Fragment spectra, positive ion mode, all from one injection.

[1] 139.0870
55.0188 27
56.0499 25
69.0702 55 C5H9+ (C2H2N2O lost)
70.0655 973 C4H8N+ (C3H3NO lost)
80.0499 28
82.0654 148 C5H8N+ (C2H3NO lost)
94.0651 83 C6H8N+ (CH3NO lost)
96.0448 45 C5H6NO+ (C2H5N lost)
96.0809 569 C6H10N+ (HNCO lost)
97.0762 56 C5H9N2+ (C2H2O lost)
110.0607 56 C6H8NO+ (CH3N lost)
111.0555 29
111.0920 44 C6H11N2+ (CO lost)
112.0759 342 C6H10NO+ (HCN lost)
122.0608 36
134.0218 27
139.0869 999 C7H11N2O+ precursor
Assignment: The ion is C7H11N2O+. Confidence 0.98. Retention 0.9 min.

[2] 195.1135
70.0655 999 C4H8N+ (C6H7NO2 lost)
83.0602 64 C4H7N2+ (C6H8O2 lost)
98.0602 153 C5H8NO+ (C5H7NO lost)
125.0713 237 C6H9N2O+ (C4H6O lost)
129.1024 66 C6H13N2O+ (C4H2O lost)
134.0966 241 C9H12N+ (CH3NO2 lost)
137.0714 107 C7H9N2O+ (C3H6O lost)
150.0554 67 C8H8NO2+ (C2H7N lost)
150.0921 92 C9H12NO+ (CH3NO lost)
151.0867 227 C8H11N2O+ (C2H4O lost)
164.0705 65 C9H10NO2+ (CH5N lost)
167.1183 69 C9H15N2O+ (CO lost)
177.1028 126 C10H13N2O+ (H2O lost)
178.0864 115 C10H12NO2+ (NH3 lost)
178.1227 103
179.0820 433 C9H11N2O2+ (CH4 lost)
179.1181 165
195.1133 946 C10H15N2O2+ precursor
Assignment: The ion is C10H15N2O2+. Confidence 0.91. Retention 0.9 min.

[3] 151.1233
70.0654 175 C4H8N+ (C5H7N lost)
84.0810 999 C5H10N+ (C4H5N lost)
86.0966 535 C5H12N+ (C4H3N lost)
96.0446 132
108.0811 157 C7H10N+ (C2H5N lost)
110.0602 148
111.0807 128
112.0759 227
112.0878 124
122.0963 321 C8H12N+ (CH3N lost)
126.0549 138
126.0917 515
136.0765 563
138.0789 164
Assignment: The ion is C9H15N2+. Confidence 0.97. Retention 0.9 min.

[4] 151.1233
67.0543 134 C5H7+ (C4H8N2 lost)
70.0658 135 C4H8N+ (C5H7N lost)
84.0810 999 C5H10N+ (C4H5N lost)
86.0966 684 C5H12N+ (C4H3N lost)
93.0700 223 C7H9+ (C2H6N2 lost)
95.0493 169
96.0445 143
107.0606 129 C6H7N2+ (C3H8 lost)
110.0604 136
111.0805 227
112.0756 140
122.0967 304 C8H12N+ (CH3N lost)
124.0761 195
126.0554 147
126.0917 371
135.1010 247
136.0763 482
138.0791 130
Assignment: The ion is C9H15N2+. Confidence 0.97. Retention 1.0 min.

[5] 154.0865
69.8812 50
70.0654 114 C4H8N+ (C4H4O2 lost)
84.0444 64 C4H6NO+ (C4H6O lost)
84.0811 505 C5H10N+ (C3H2O2 lost)
86.0966 340
96.0446 219 C5H6NO+ (C3H6O lost)
108.0807 61 C7H10N+ (CH2O2 lost)
109.0651 111 C7H9O+ (CH3NO lost)
110.0604 110 C6H8NO+ (C2H4O lost)
112.0757 164 C6H10NO+ (C2H2O lost)
113.0713 334
122.0965 66
126.0917 617 C7H12NO+ (CO lost)
136.0765 334 C8H10NO+ (H2O lost)
137.0606 122 C8H9O2+ (NH3 lost)
138.0556 454 C7H8NO2+ (CH4 lost)
154.0867 999 C8H12NO2+ precursor
Assignment: The ion is C8H12NO2+. Confidence 1.00. Retention 1.0 min.

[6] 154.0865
69.0702 64 C5H9+ (C3H3NO2 lost)
70.0654 146 C4H8N+ (C4H4O2 lost)
81.0337 285 C5H5O+ (C3H7NO lost)
84.0809 115 C5H10N+ (C3H2O2 lost)
86.0966 999
96.0445 184 C5H6NO+ (C3H6O lost)
96.0809 91 C6H10N+ (C2H2O2 lost)
110.0603 218 C6H8NO+ (C2H4O lost)
112.0759 129 C6H10NO+ (C2H2O lost)
113.0712 368
114.0550 84 C5H8NO2+ (C3H4 lost)
114.0916 137
124.0762 113 C7H10NO+ (CH2O lost)
128.1184 161
137.1077 143
138.0555 484 C7H8NO2+ (CH4 lost)
138.0920 324
139.0869 347
Assignment: The ion is C8H12NO2+. Confidence 0.95. Retention 1.0 min.

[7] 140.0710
56.0501 100 C3H6N+ (C4H4O2 lost)
67.0544 54 C5H7+ (C2H3NO2 lost)
69.0704 67 C5H9+ (C2HNO2 lost)
70.0655 685 C4H8N+ (C3H2O2 lost)
79.0550 55 C6H7+ (CH3NO2 lost)
81.0338 65 C5H5O+ (C2H5NO lost)
82.0654 137 C5H8N+ (C2H2O2 lost)
84.0557 111
84.0811 123 C5H10N+ (C2O2 lost)
94.0654 291 C6H8N+ (CH2O2 lost)
95.0857 71
96.0809 501 C6H10N+ (CO2 lost)
97.0761 213
98.0601 336 C5H8NO+ (C2H2O lost)
112.0759 469 C6H10NO+ (CO lost)
122.0602 488 C7H8NO+ (H2O lost)
122.0969 79
140.0710 999 C7H10NO2+ precursor
Assignment: The ion is C7H10NO2+. Confidence 0.99. Retention 1.0 min.

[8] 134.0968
73.0651 25
91.0544 26 C7H7+ (C2H5N lost)
93.0699 57 C7H9+ (C2H3N lost)
97.0077 28
100.0238 22
117.0699 127 C9H9+ (NH3 lost)
119.0728 21
132.0809 53
134.0968 999 C9H12N+ precursor
Assignment: The ion is C9H12N+. Possibly formed in the source. Confidence 1.00. Retention 1.0 min.

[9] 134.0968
83.9865 39
94.0651 122 C6H8N+ (C3H4 lost)
98.1225 44
105.0702 999 C8H9+ (CH3N lost)
109.0763 648
Assignment: The ion is C9H12N+. Possibly formed in the source. Confidence 0.96. Retention 1.0 min.

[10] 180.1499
70.0655 118 C4H8N+ (C6H10N2 lost)
94.0289 18
94.0653 28
108.0448 34
111.0919 767 C6H11N2+ (C4H7N lost)
112.0952 116
180.1499 999 C10H18N3+ precursor
Assignment: The ion is C10H18N3+. Confidence 0.99. Retention 1.0 min.

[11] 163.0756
64.9857 63
84.9600 57
88.0105 70
91.0543 106 C7H7+ (C3H4O2 lost)
105.0338 999 C7H5O+ (C3H6O lost)
128.1019 60
135.0924 101
146.0605 955
146.0967 72
163.0751 466 C10H11O2+ precursor
Assignment: The ion is C10H11O2+. Confidence 1.00. Retention 1.0 min.
Chance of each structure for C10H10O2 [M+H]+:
  Benzoylacetone, CC(=O)CC(=O)c1ccccc1: 0.27
  Allyl benzoate, C=CCOC(=O)c1ccccc1: 0.06
  not listed: 0.67

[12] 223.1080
70.0655 57
84.0809 30
112.0759 29
120.0811 999 C8H10N+ phenylalanine immonium
153.1024 43
166.0866 615 C9H12NO2+ (*NC(Cc1ccccc1)C(=O)O)
167.0907 27
177.1025 220 C10H13N2O+ (CH2O2 lost)
205.0982 26 C11H13N2O2+ (H2O lost)
205.1340 47
223.1081 35 C11H15N2O3+ precursor
Assignment: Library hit: Glycyl-L-phenylalanine; C11H14N2O3; [M+H]+; NCC(=O)NC(Cc1ccccc1)C(=O)O. Retention 1.0 min.

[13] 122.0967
61.0399 22
67.0547 34 C5H7+ (C3H5N lost)
79.0546 66 C6H7+ (C2H5N lost)
80.0498 29 C5H6N+ (C3H6 lost)
94.0651 76 C6H8N+ (C2H4 lost)
96.0446 32
105.0337 38
105.0701 227 C8H9+ (NH3 lost)
107.0736 21
122.0967 999 C8H12N+ precursor
Assignment: The ion is C8H12N+. Confidence 1.00. Retention 1.0 min.

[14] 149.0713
53.9564 9
56.9163 9
105.0334 55 C7H5O+ (CH4N2 lost)
121.0758 14 C7H9N2+ (CO lost)
122.0603 47 C7H8NO+ (HCN lost)
129.1538 13
131.0606 33 C8H7N2+ (H2O lost)
134.0475 19 C7H6N2O+•
149.0712 999 C8H9N2O+ precursor
Assignment: The ion is C8H9N2O+. Confidence 1.00. Retention 1.0 min.

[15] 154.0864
55.0188 28
70.0655 102 C4H8N+ (C4H4O2 lost)
72.0812 29
80.0499 41 C5H6N+ (C3H6O2 lost)
81.0701 37
84.0810 999 C5H10N+ (C3H2O2 lost)
85.0761 46
108.0811 90 C7H10N+ (CH2O2 lost)
109.0653 55 C7H9O+ (CH3NO lost)
110.0604 46 C6H8NO+ (C2H4O lost)
111.0559 44
111.0808 50 C7H11O+ (HNCO lost)
112.0761 48 C6H10NO+ (C2H2O lost)
126.0917 220 C7H12NO+ (CO lost)
136.0394 46
136.0765 195 C8H10NO+ (H2O lost)
137.0605 40
154.0866 425 C8H12NO2+ precursor
Assignment: The ion is C8H12NO2+. Confidence 1.00. Retention 1.0 min.

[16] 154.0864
70.0656 330 C4H8N+ (C4H4O2 lost)
71.0493 149 C4H7O+ (C4H5NO lost)
84.0809 284 C5H10N+ (C3H2O2 lost)
85.0844 152
86.0601 207 C4H8NO+ (C4H4O lost)
86.0966 483
88.0760 153 C4H10NO+ (C4H2O lost)
95.0856 224 C7H11+ (CHNO2 lost)
97.0650 217 C6H9O+ (C2H3NO lost)
98.0601 527 C5H8NO+ (C3H4O lost)
99.0441 164 C5H7O2+ (C3H5N lost)
110.0603 513 C6H8NO+ (C2H4O lost)
112.0759 202 C6H10NO+ (C2H2O lost)
114.0554 253 C5H8NO2+ (C3H4 lost)
114.0917 999
128.0708 247 C6H10NO2+ (C2H2 lost)
138.0555 280 C7H8NO2+ (CH4 lost)
138.0920 678
Assignment: The ion is C8H12NO2+. Confidence 0.92. Retention 1.1 min.

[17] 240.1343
59.0496 119 C3H7O+ (C8H11N3O2 lost)
70.0655 409 C4H8N+ (C7H10N2O3 lost)
72.0811 114 C4H10N+ (C7H8N2O3 lost)
84.0810 245 C5H10N+ (C6H8N2O3 lost)
94.0288 226 C5H4NO+ (C6H14N2O2 lost)
98.0602 108 C5H8NO+ (C6H10N2O2 lost)
101.0600 141 C5H9O2+ (C6H9N3O lost)
105.0339 306 C7H5O+ (C4H13N3O2 lost)
115.0869 85 C5H11N2O+ (C6H7NO2 lost)
123.0556 107 C6H7N2O+ (C5H11NO2 lost)
127.0869 221 C6H11N2O+ (C5H7NO2 lost)
129.1025 999 C6H13N2O+ (C5H5NO2 lost)
151.0502 98 C7H7N2O2+ (C4H11NO lost)
163.0758 227 C10H11O2+ (CH7N3O lost)
195.1133 133 C10H15N2O2+ (CH3NO lost)
208.1090 86 C10H14N3O2+ (CH4O lost)
222.1245 117 C11H16N3O2+ (H2O lost)
240.1341 127 C11H18N3O3+ precursor
Assignment: Ion C11H18N3O3+, likely [M+H]+ of C11H17N3O3; structure open. Confidence 0.73. Retention 1.1 min.
Chance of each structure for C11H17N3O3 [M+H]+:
  O=C1CCC(C(=O)NCC(=O)N2CCCC2)N1: 0.20
  not listed: 0.80

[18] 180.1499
70.0656 125 C4H8N+ (C6H10N2 lost)
84.0446 35
111.0919 727 C6H11N2+ (C4H7N lost)
112.0951 34
180.1499 999 C10H18N3+ precursor
Assignment: The ion is C10H18N3+. Confidence 0.99. Retention 1.1 min.

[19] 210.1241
70.0655 488 C4H8N+ (C6H8N2O2 lost)
84.0812 183 C5H10N+ (C5H6N2O2 lost)
97.0761 222 C5H9N2+ (C5H7NO2 lost)
100.0756 104 C5H10NO+ (C5H6N2O lost)
105.0337 465 C7H5O+ (C3H11N3O lost)
110.0604 154 C6H8NO+ (C4H8N2O lost)
114.0554 148 C5H8NO2+ (C5H8N2 lost)
138.0555 98 C7H8NO2+ (C3H8N2 lost)
149.0602 999 C9H9O2+ (CH7N3 lost)
150.0916 106 C9H12NO+ (CH4N2O lost)
151.0870 255 C8H11N2O+ (C2H5NO lost)
165.1032 258 C9H13N2O+ (CH3NO lost)
167.1184 234 C9H15N2O+ (HNCO lost)
179.0820 112 C9H11N2O2+ (CH5N lost)
179.1182 103
193.0977 474 C10H13N2O2+ (NH3 lost)
193.1340 258
210.1276 376
Assignment: The ion is C10H16N3O2+. Confidence 0.99. Retention 1.1 min.

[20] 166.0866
70.0655 73 C4H8N+ (C5H4O2 lost)
84.9599 564
85.0400 45
94.0288 78 C5H4NO+ (C4H8O lost)
105.0336 76 C7H5O+ (C2H7NO lost)
107.0494 999 C7H7O+ (C2H5NO lost)
121.0654 60 C8H9O+ (CH3NO lost)
123.0922 52
124.0758 39
125.9864 42
134.0965 111
137.0716 45
138.0917 49 C8H12NO+ (CO lost)
148.0765 55 C9H10NO+ (H2O lost)
148.1125 38
149.0598 45 C9H9O2+ (NH3 lost)
149.0712 42
166.0861 320 C9H12NO2+ precursor
Assignment: The ion is C9H12NO2+. Possibly formed in the source. Confidence 0.99. Retention 1.1 min.

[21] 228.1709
70.0655 999 C4H8N+ (C7H14N2O2 lost)
72.0812 401 C4H10N+ (C7H12N2O2 lost)
84.0447 222 C4H6NO+ (C7H16N2O lost)
84.0810 84 C5H10N+ (C6H12N2O2 lost)
86.0967 441 C5H12N+ (C6H10N2O2 lost)
98.0602 108 C5H8NO+ (C6H14N2O lost)
115.0869 283 C5H11N2O+ (C6H11NO lost)
116.0709 288 C5H10NO2+ (C6H12N2 lost)
118.0865 166 C5H12NO2+ (C6H10N2 lost)
127.0869 80 C6H11N2O+ (C5H11NO lost)
138.0921 93 C8H12NO+ (C3H10N2O lost)
140.0712 82 C7H10NO2+ (C4H12N2 lost)
141.1027 88 C7H13N2O+ (C4H9NO lost)
149.0598 160
169.0977 87 C8H13N2O2+ (C3H9N lost)
183.1135 433 C9H15N2O2+ (C2H7N lost)
183.1496 550 C10H19N2O+ (CH3NO lost)
211.1086 196
Assignment: The ion is C11H22N3O2+. Confidence 0.97. Retention 1.1 min.

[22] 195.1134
70.0655 336 C4H8N+ (C6H7NO2 lost)
94.0287 165 C5H4NO+ (C5H11NO lost)
136.0762 125 C8H10NO+ (C2H5NO lost)
137.0714 274 C7H9N2O+ (C3H6O lost)
138.0919 127 C8H12NO+ (C2H3NO lost)
149.1071 152 C9H13N2+ (CH2O2 lost)
150.0923 170 C9H12NO+ (CH3NO lost)
151.0871 227 C8H11N2O+ (C2H4O lost)
163.1232 225
165.0663 98 C8H9N2O2+ (C2H6 lost)
176.1071 89
177.0665 87
177.1021 363 C10H13N2O+ (H2O lost)
177.1391 271
178.0868 142 C10H12NO2+ (NH3 lost)
178.1226 229
179.0813 88 C9H11N2O2+ (CH4 lost)
195.1128 999 C10H15N2O2+ precursor
Assignment: The ion is C10H15N2O2+. Confidence 0.91. Retention 1.2 min.
Chance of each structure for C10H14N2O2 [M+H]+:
  O=C1C2CCCN2C(=O)C2CCCN12: 0.18
  Laccarin, CC(O)=C1C(O)=NC2C1=NCCC2C: 0.07
  not listed: 0.75

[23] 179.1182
70.0655 26 C4H8N+ (C6H7NO lost)
82.0650 20 C5H8N+ (C5H7NO lost)
105.0339 50 C7H5O+ (C3H10N2 lost)
105.0704 9 C8H9+ (C2H6N2O lost)
111.0919 145 C6H11N2+ (C4H4O lost)
123.0359 10
132.0804 9 C9H10N+ (CH5NO lost)
134.0972 8 C9H12N+ (CH3NO lost)
138.0554 9
150.0919 29 C9H12NO+ (CH3N lost)
151.0872 10 C8H11N2O+ (C2H4 lost)
151.1233 16 C9H15N2+ (CO lost)
160.0754 19
161.0692 10
161.1081 12 C10H13N2+ (H2O lost)
162.0548 13
162.0916 16 C10H12NO+ (NH3 lost)
179.1182 999 C10H15N2O+ precursor
Assignment: The ion is C10H15N2O+. Confidence 0.99. Retention 1.2 min.

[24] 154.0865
55.0183 144 C3H3O+ (C5H9NO lost)
70.0656 292 C4H8N+ (C4H4O2 lost)
82.0654 91 C5H8N+ (C3H4O2 lost)
84.0810 664 C5H10N+ (C3H2O2 lost)
94.0653 98 C6H8N+ (C2H4O2 lost)
98.0601 66 C5H8NO+ (C3H4O lost)
99.0919 394
100.0758 140 C5H10NO+ (C3H2O lost)
110.0603 66 C6H8NO+ (C2H4O lost)
111.0810 87 C7H11O+ (HNCO lost)
111.0916 79
112.0395 112 C5H6NO2+ (C3H6 lost)
112.0758 179 C6H10NO+ (C2H2O lost)
125.1076 75
126.0917 432 C7H12NO+ (CO lost)
136.0759 186 C8H10NO+ (H2O lost)
140.0349 284
154.0864 999 C8H12NO2+ precursor
Assignment: The ion is C8H12NO2+. Confidence 0.99. Retention 1.2 min.

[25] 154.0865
58.0655 74 C3H8N+ (C5H4O2 lost)
70.0655 218 C4H8N+ (C4H4O2 lost)
72.0811 201 C4H10N+ (C4H2O2 lost)
82.0656 69 C5H8N+ (C3H4O2 lost)
86.0966 999
95.0858 155 C7H11+ (CHNO2 lost)
96.0445 79 C5H6NO+ (C3H6O lost)
96.0808 113 C6H10N+ (C2H2O2 lost)
98.0603 160 C5H8NO+ (C3H4O lost)
109.0649 73 C7H9O+ (CH3NO lost)
110.0602 83 C6H8NO+ (C2H4O lost)
112.0760 110 C6H10NO+ (C2H2O lost)
114.0916 476
124.0761 376 C7H10NO+ (CH2O lost)
125.0708 308
128.1085 76
128.1186 184
138.0918 687
Assignment: The ion is C8H12NO2+. Confidence 0.96. Retention 1.2 min.

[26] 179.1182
70.0655 364 C4H8N+ (C6H7NO lost)
84.0444 161 C4H6NO+ (C6H9N lost)
94.0652 84 C6H8N+ (C4H7NO lost)
105.0338 205 C7H5O+ (C3H10N2 lost)
111.0920 999 C6H11N2+ (C4H4O lost)
111.9686 57
112.0953 106
123.0440 104
123.0800 113
135.0920 91 C8H11N2+ (C2H4O lost)
136.0762 204 C8H10NO+ (C2H5N lost)
139.0871 61 C7H11N2O+ (C3H4 lost)
150.1027 52
153.1023 134 C8H13N2O+ (C2H2 lost)
163.0869 129 C9H11N2O+ (CH4 lost)
163.1238 71
164.0713 279
164.1073 125
Assignment: The ion is C10H15N2O+. Confidence 0.94. Retention 1.2 min.

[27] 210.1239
70.0656 321 C4H8N+ (C6H8N2O2 lost)
72.0811 273 C4H10N+ (C6H6N2O2 lost)
84.0809 106 C5H10N+ (C5H6N2O2 lost)
105.0336 380 C7H5O+ (C3H11N3O lost)
125.0712 108 C6H9N2O+ (C4H7NO lost)
139.0507 172 C6H7N2O2+ (C4H9N lost)
149.0600 999 C9H9O2+ (CH7N3 lost)
150.0919 204 C9H12NO+ (CH4N2O lost)
151.0870 207 C8H11N2O+ (C2H5NO lost)
162.0917 139
165.1027 311 C9H13N2O+ (CH3NO lost)
167.1184 254 C9H15N2O+ (HNCO lost)
179.0827 94 C9H11N2O2+ (CH5N lost)
179.1180 106
192.1018 294
193.0973 439 C10H13N2O2+ (NH3 lost)
193.1352 295
210.1257 354 C10H16N3O2+ precursor
Assignment: The ion is C10H16N3O2+. Confidence 0.91. Retention 1.2 min.

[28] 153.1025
57.0340 83 C3H5O+ (C5H8N2 lost)
67.0547 71 C5H7+ (C3H6N2O lost)
70.0655 100 C4H8N+ (C4H5NO lost)
72.0811 285 C4H10N+ (C4H3NO lost)
82.0652 142 C5H8N+ (C3H5NO lost)
84.0810 148 C5H10N+ (C3H3NO lost)
86.0965 88 C5H12N+ (C3HNO lost)
95.0857 98 C7H11+ (CH2N2O lost)
97.0649 70 C6H9O+ (C2H4N2 lost)
99.0918 999 C5H11N2+ (C3H2O lost)
109.0653 54 C7H9O+ (CH4N2 lost)
109.1010 53
110.0603 151 C6H8NO+ (C2H5N lost)
111.0918 72 C6H11N2+ (C2H2O lost)
112.0759 88 C6H10NO+ (C2H3N lost)
114.0918 162 C6H12NO+ (C2HN lost)
124.0763 138 C7H10NO+ (CH3N lost)
138.0917 395
Assignment: The ion is C8H13N2O+. Confidence 0.96. Retention 1.2 min.

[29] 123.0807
52.9035 16
67.0548 30 C5H7+ (C3H4O lost)
79.0545 72 C6H7+ (C2H4O lost)
81.0450 26
81.0704 38 C6H9+ (C2H2O lost)
94.0501 17
95.0858 38 C7H11+ (CO lost)
96.0447 33
105.0342 24
109.0944 17
123.0808 999
Assignment: The ion is C8H11O+. Confidence 0.94. Retention 1.2 min.
Chance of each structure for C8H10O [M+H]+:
  3-cyclopent-2-en-1-ylprop-2-enal, O=CC=CC1C=CCC1: 0.08
  3-cyclopenta-1,3-dien-1-ylpropanal, O=CCCC1=CC=CC1: 0.04
  dispiro[2.0.24.13]heptane-7-carbaldehyde, O=CC1C2(CC2)C12CC2: 0.03
  not listed: 0.85

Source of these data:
Organism: Homo sapiens
Mass spectrometer: Q Exactive
Study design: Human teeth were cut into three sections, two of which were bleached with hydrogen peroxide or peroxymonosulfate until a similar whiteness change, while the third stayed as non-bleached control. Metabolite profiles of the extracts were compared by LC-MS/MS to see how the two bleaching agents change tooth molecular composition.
Sample metadata: treatment: hydrogen peroxide bleaching; method: C18 LC-MS/MS positive mode DDA, Q Exactive; material: tooth crown (enamel and dentin)
Title: phase 3 300 human teeth samples
MassIVE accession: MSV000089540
